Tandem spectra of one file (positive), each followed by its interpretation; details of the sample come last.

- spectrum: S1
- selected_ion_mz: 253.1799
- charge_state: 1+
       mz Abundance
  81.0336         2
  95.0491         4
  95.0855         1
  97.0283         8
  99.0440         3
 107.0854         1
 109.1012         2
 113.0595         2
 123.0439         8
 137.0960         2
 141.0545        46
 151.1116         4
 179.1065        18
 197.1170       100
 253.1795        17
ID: Likely formula C15H24O3 ([M+H]+, ion C15H25O3+). RT = 597 s.
Structure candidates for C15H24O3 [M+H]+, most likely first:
5,7-ditert-butyl-8-oxabicyclo[3.2.1]octane-3,6-dione, CC(C)(C)C1C(=O)C2(C(C)(C)C)CC(=O)CC1O2: 9%
CC(C)(C)CC(=O)C=CC=CC(=O)OC(C)(C)C (in silico): 4%
something else: 87%
Annotated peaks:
97.0283 = C5H5O2+ loss of C10H20O
123.0439 = C7H7O2+ loss of C8H18O
141.0545 = C7H9O3+ loss of C8H16
179.1065 = C11H15O2+ loss of C4H10O
197.1170 = C11H17O3+ loss of C4H8
253.1795 = C15H25O3+ (precursor)

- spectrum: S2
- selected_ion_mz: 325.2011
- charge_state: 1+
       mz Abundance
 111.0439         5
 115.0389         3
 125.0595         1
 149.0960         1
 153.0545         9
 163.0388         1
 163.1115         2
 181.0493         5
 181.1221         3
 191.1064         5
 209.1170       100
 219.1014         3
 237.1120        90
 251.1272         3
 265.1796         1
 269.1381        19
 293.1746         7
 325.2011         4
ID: Best ion formula, uncertain: C18H29O5+. RT = 607 s.
Annotated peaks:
111.0439 = C6H7O2+
153.0545 = C8H9O3+ loss of C10H20O2
181.0493 = C9H9O4+ loss of C9H20O
191.1064 = C12H15O2+ loss of C6H14O3
209.1170 = C12H17O3+ loss of C6H12O2
237.1120 = C13H17O4+ loss of C5H12O
269.1381 = C14H21O5+ loss of C4H8
293.1746 = C17H25O4+ loss of CH4O
325.2011 = C18H29O5+ (precursor)

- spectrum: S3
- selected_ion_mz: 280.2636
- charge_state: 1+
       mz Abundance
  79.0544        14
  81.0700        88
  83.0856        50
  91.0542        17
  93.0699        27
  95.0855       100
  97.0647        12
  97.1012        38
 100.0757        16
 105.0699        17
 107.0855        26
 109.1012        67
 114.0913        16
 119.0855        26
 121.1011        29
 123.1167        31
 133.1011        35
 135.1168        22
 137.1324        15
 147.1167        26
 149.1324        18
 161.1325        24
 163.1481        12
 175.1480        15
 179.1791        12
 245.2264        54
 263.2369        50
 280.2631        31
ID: Composition C18H34NO+; not identified further. Likely class: Fatty Acyls. RT = 607 s.
Annotated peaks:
79.0544 = C6H7+
81.0700 = C6H9+ loss of C12H25NO
83.0856 = C6H11+ loss of C12H23NO
91.0542 = C7H7+ loss of C11H27NO
93.0699 = C7H9+ loss of C11H25NO
95.0855 = C7H11+ loss of C11H23NO
97.0647 = C6H9O+ loss of C12H25N
97.1012 = C7H13+ loss of C11H21NO
100.0757 = C5H10NO+ loss of C13H24
105.0699 = C8H9+ loss of C10H25NO
107.0855 = C8H11+ loss of C10H23NO
109.1012 = C8H13+ loss of C10H21NO
114.0913 = C6H12NO+ loss of C12H22
119.0855 = C9H11+ loss of C9H23NO
121.1011 = C9H13+ loss of C9H21NO
123.1167 = C9H15+ loss of C9H19NO
133.1011 = C10H13+ loss of C8H21NO
135.1168 = C10H15+ loss of C8H19NO
137.1324 = C10H17+ loss of C8H17NO
147.1167 = C11H15+ loss of C7H19NO
149.1324 = C11H17+ loss of C7H17NO
163.1481 = C12H19+ loss of C6H15NO
179.1791 = C13H23+ loss of C5H11NO
245.2264 = C18H29+ loss of H2O + NH3
263.2369 = C18H31O+ loss of NH3
280.2631 = C18H34NO+ (precursor)

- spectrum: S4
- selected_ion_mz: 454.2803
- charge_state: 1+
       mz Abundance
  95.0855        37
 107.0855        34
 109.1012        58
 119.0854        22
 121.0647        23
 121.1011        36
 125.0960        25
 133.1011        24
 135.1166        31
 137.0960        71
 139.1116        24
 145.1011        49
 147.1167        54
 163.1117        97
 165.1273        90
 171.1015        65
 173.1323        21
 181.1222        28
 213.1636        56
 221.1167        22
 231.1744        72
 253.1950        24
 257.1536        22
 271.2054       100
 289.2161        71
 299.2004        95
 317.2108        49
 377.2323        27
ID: Likely formula C24H36O7 ([M+NH4]+, ion C24H40NO7+). RT = 610 s.
Annotated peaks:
95.0855 = C7H11+
107.0855 = C8H11+
109.1012 = C8H13+
119.0854 = C9H11+
121.0647 = C8H9O+
121.1011 = C9H13+
125.0960 = C8H13O+
133.1011 = C10H13+
135.1166 = C10H15+
137.0960 = C9H13O+
139.1116 = C9H15O+
145.1011 = C11H13+
147.1167 = C11H15+
163.1117 = C11H15O+
165.1273 = C11H17O+
171.1015 = C9H15O3+
173.1323 = C13H17+
181.1222 = C11H17O2+
213.1636 = C16H21+
221.1167 = C13H17O3+
231.1744 = C16H23O+
271.2054 = C19H27O+ loss of C5H13NO6
289.2161 = C19H29O2+ loss of C5H11NO5
317.2108 = C20H29O3+ loss of C4H11NO4
377.2323 = C22H33O5+ loss of C2H7NO2

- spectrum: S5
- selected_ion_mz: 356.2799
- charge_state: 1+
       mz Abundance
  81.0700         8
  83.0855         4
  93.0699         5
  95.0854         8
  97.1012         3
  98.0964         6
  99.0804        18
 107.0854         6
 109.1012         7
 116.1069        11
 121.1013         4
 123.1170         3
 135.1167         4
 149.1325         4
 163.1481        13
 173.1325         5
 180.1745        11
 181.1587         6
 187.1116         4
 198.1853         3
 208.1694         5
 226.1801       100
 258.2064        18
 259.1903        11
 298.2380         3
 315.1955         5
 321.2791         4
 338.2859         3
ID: Composition C20H38NO4+; not identified further. RT = 610 s.
Annotated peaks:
81.0700 = C6H9+
83.0855 = C6H11+
93.0699 = C7H9+
95.0854 = C7H11+
99.0804 = C6H11O+
107.0854 = C8H11+
109.1012 = C8H13+
135.1167 = C10H15+
149.1325 = C11H17+
163.1481 = C12H19+ loss of C8H19NO4
173.1325 = C13H17+ loss of C7H21NO4
180.1745 = C12H22N+ loss of C8H16O4
181.1587 = C12H21O+ loss of C8H17NO3
187.1116 = C13H15O+ loss of C7H23NO3
208.1694 = C13H22NO+ loss of C7H16O3
226.1801 = C13H24NO2+ loss of C7H14O2
258.2064 = C14H28NO3+ loss of C6H10O
259.1903 = C14H27O4+ loss of C6H11N

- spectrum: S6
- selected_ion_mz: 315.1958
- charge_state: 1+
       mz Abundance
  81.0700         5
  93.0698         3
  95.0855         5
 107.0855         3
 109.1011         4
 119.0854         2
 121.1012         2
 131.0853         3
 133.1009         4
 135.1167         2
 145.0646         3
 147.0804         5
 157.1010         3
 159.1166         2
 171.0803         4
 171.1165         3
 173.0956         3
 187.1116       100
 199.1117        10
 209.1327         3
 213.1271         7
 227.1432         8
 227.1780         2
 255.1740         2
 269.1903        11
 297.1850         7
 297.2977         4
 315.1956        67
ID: [M+H]+ of C20H26O3. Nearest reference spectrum 1,4a-dimethyl-9-oxo-7-propan-2-yl-3,4,10,10a-tetrahydro-2H-phenanthrene-1-carboxylic acid, CC(C)c1ccc2c(c1)C(=O)CC1C(C)(C(=O)O)CCCC21C; the fit is partial, so an isomer is as likely. Compound class: Prenol lipids. RT = 610 s.
Annotated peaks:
131.0853 = C10H11+ loss of C10H16O3
145.0646 = C10H9O+ loss of C10H18O2
147.0804 = C10H11O+ loss of C10H16O2
171.0803 = C12H11O+ loss of C8H16O2
173.0956 = C12H13O+ loss of C8H14O2
187.1116 = C13H15O+ loss of C7H12O2
199.1117 = C14H15O+ loss of C6H12O2
209.1327 = C16H17+ loss of C4H10O3
213.1271 = C15H17O+ loss of C5H10O2
227.1432 = C16H19O+ loss of C4H8O2
269.1903 = C19H25O+ loss of CH2O2
315.1956 = C20H27O3+ (precursor)

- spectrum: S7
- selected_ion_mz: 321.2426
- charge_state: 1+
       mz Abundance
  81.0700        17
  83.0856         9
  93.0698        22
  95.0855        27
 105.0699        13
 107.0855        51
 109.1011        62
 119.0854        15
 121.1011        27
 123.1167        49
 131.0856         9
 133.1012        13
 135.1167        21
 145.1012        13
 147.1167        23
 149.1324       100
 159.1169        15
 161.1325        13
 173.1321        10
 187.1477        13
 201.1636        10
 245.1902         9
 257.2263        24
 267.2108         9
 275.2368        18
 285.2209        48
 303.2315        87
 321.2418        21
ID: Composition C20H33O3+; not identified further. Likely class: Prenol lipids. RT = 615 s.
Annotated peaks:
81.0700 = C6H9+
83.0856 = C6H11+
93.0698 = C7H9+
95.0855 = C7H11+
105.0699 = C8H9+
107.0855 = C8H11+
109.1011 = C8H13+
119.0854 = C9H11+
121.1011 = C9H13+
123.1167 = C9H15+ loss of C11H18O3
131.0856 = C10H11+ loss of C10H22O3
133.1012 = C10H13+ loss of C10H20O3
135.1167 = C10H15+ loss of C10H18O3
145.1012 = C11H13+ loss of C9H20O3
147.1167 = C11H15+ loss of C9H18O3
149.1324 = C11H17+ loss of C9H16O3
159.1169 = C12H15+ loss of C8H18O3
161.1325 = C12H17+ loss of C8H16O3
173.1321 = C13H17+ loss of C7H16O3
187.1477 = C14H19+ loss of C6H14O3
201.1636 = C15H21+ loss of C5H12O3
245.1902 = C17H25O+ loss of C3H8O2
257.2263 = C19H29+ loss of CH2O2 + H2O
267.2108 = C20H27+ loss of 3 H2O
275.2368 = C19H31O+ loss of CH2O2
285.2209 = C20H29O+ loss of 2 H2O
303.2315 = C20H31O2+ loss of H2O
321.2418 = C20H33O3+ (precursor)

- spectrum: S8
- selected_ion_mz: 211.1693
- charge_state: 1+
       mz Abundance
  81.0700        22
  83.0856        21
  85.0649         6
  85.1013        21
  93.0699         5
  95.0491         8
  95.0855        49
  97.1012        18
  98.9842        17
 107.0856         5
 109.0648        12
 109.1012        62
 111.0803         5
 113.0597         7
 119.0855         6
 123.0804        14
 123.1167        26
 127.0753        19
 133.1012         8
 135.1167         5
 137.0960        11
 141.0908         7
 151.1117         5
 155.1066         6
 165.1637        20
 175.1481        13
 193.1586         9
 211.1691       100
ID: Likely formula C13H22O2 ([M+H]+, ion C13H23O2+). RT = 616 s.
Annotated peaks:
81.0700 = C6H9+ loss of C7H14O2
83.0856 = C6H11+ loss of C7H12O2
85.0649 = C5H9O+ loss of C8H14O
85.1013 = C6H13+ loss of C7H10O2
93.0699 = C7H9+ loss of C6H14O2
95.0491 = C6H7O+ loss of C7H16O
95.0855 = C7H11+ loss of C6H12O2
97.1012 = C7H13+ loss of C6H10O2
107.0856 = C8H11+ loss of C5H12O2
109.0648 = C7H9O+ loss of C6H14O
109.1012 = C8H13+ loss of C5H10O2
111.0803 = C7H11O+ loss of C6H12O
113.0597 = C6H9O2+ loss of C7H14
123.0804 = C8H11O+ loss of C5H12O
123.1167 = C9H15+ loss of C4H8O2
127.0753 = C7H11O2+ loss of C6H12
133.1012 = C10H13+ loss of C3H10O2
135.1167 = C10H15+ loss of C3H8O2
137.0960 = C9H13O+ loss of C4H10O
141.0908 = C8H13O2+ loss of C5H10
151.1117 = C10H15O+ loss of C3H8O
155.1066 = C9H15O2+ loss of C4H8
165.1637 = C12H21+ loss of CH2O2
175.1481 = C13H19+ loss of 2 H2O
193.1586 = C13H21O+ loss of H2O
211.1691 = C13H23O2+ (precursor)

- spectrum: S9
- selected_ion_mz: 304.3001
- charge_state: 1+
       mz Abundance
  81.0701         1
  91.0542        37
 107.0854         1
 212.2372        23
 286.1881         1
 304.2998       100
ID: Composition C21H38N+; not identified further. Likely class: Benzene and substituted derivatives. RT = 618 s.
Annotated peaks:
91.0542 = C7H7+
212.2372 = C14H30N+ loss of C7H8
304.2998 = C21H38N+ (precursor)

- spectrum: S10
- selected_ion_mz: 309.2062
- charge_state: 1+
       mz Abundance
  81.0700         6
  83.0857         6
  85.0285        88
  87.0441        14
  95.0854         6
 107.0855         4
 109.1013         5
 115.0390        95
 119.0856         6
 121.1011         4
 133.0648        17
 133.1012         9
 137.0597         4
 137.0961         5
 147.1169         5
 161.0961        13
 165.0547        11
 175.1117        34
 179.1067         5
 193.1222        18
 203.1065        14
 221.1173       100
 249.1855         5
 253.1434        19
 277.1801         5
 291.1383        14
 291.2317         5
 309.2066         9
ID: Composition C18H29O4+; not identified further. RT = 619 s.
Annotated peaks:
81.0700 = C6H9+
83.0857 = C6H11+
85.0285 = C4H5O2+
87.0441 = C4H7O2+
95.0854 = C7H11+
107.0855 = C8H11+
109.1013 = C8H13+
115.0390 = C5H7O3+ loss of C13H22O
119.0856 = C9H11+ loss of C9H18O4
121.1011 = C9H13+ loss of C9H16O4
133.0648 = C9H9O+ loss of C9H20O3
133.1012 = C10H13+ loss of C8H16O4
137.0597 = C8H9O2+ loss of C10H20O2
137.0961 = C9H13O+ loss of C9H16O3
147.1169 = C11H15+ loss of C7H14O4
161.0961 = C11H13O+ loss of C7H16O3
165.0547 = C9H9O3+ loss of C9H20O
175.1117 = C12H15O+ loss of C6H14O3
179.1067 = C11H15O2+ loss of C7H14O2
193.1222 = C12H17O2+ loss of C6H12O2
221.1173 = C13H17O3+ loss of C5H12O
249.1855 = C16H25O2+ loss of C2H4O2
253.1434 = C14H21O4+ loss of C4H8
277.1801 = C17H25O3+ loss of CH4O
309.2066 = C18H29O4+ (precursor)

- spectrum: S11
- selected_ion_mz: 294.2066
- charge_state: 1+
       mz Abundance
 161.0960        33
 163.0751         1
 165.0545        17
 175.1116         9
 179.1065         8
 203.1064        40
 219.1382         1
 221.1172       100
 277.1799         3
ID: Composition C17H28NO3+; not identified further. Likely class: Benzene and substituted derivatives. RT = 623 s.
Annotated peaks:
161.0960 = C11H13O+ loss of C6H15NO2
165.0545 = C9H9O3+ loss of C8H19N
175.1116 = C12H15O+ loss of C5H13NO2
179.1065 = C11H15O2+ loss of C6H13NO
221.1172 = C13H17O3+ loss of C4H11N

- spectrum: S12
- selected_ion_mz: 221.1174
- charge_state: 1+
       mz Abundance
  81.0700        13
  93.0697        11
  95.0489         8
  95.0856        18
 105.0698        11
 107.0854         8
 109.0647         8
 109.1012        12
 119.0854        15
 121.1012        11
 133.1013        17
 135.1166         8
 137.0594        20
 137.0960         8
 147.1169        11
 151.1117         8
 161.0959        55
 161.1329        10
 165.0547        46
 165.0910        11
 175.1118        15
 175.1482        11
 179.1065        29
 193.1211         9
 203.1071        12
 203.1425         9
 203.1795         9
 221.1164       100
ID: Composition C13H17O3+; not identified further. Another ion of the same compound would help confirm this. Co-elutes with S11, which gives this ion as a fragment: possibly formed in the source. RT = 624 s.
Annotated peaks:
81.0700 = C6H9+ loss of C7H8O3
93.0697 = C7H9+ loss of C6H8O3
95.0489 = C6H7O+ loss of C7H10O2
95.0856 = C7H11+ loss of C6H6O3
105.0698 = C8H9+ loss of C5H8O3
107.0854 = C8H11+ loss of C5H6O3
109.0647 = C7H9O+ loss of C6H8O2
109.1012 = C8H13+ loss of C5H4O3
119.0854 = C9H11+ loss of C4H6O3
121.1012 = C9H13+ loss of C4H4O3
133.1013 = C10H13+ loss of C3H4O3
135.1166 = C10H15+ loss of C3H2O3
137.0594 = C8H9O2+ loss of C5H8O
137.0960 = C9H13O+ loss of C4H4O2
147.1169 = C11H15+ loss of C2H2O3
151.1117 = C10H15O+ loss of C3H2O2
161.0959 = C11H13O+ loss of C2H4O2
165.0547 = C9H9O3+ loss of C4H8
165.0910 = C10H13O2+ loss of C3H4O
175.1118 = C12H15O+ loss of CH2O2
179.1065 = C11H15O2+ loss of C2H2O
203.1071 = C13H15O2+ loss of H2O
221.1164 = C13H17O3+ (precursor)

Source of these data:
Source given for the study: environmental samples
Instrument: Q Exactive
Preparation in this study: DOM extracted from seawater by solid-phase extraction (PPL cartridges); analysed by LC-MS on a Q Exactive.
Method: Q Exactive LC-MS
Extract: solid-phase extraction (PPL)
Material: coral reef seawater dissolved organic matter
Setting: coral reef
Project: DOM - Curacao Coral Reef
MassIVE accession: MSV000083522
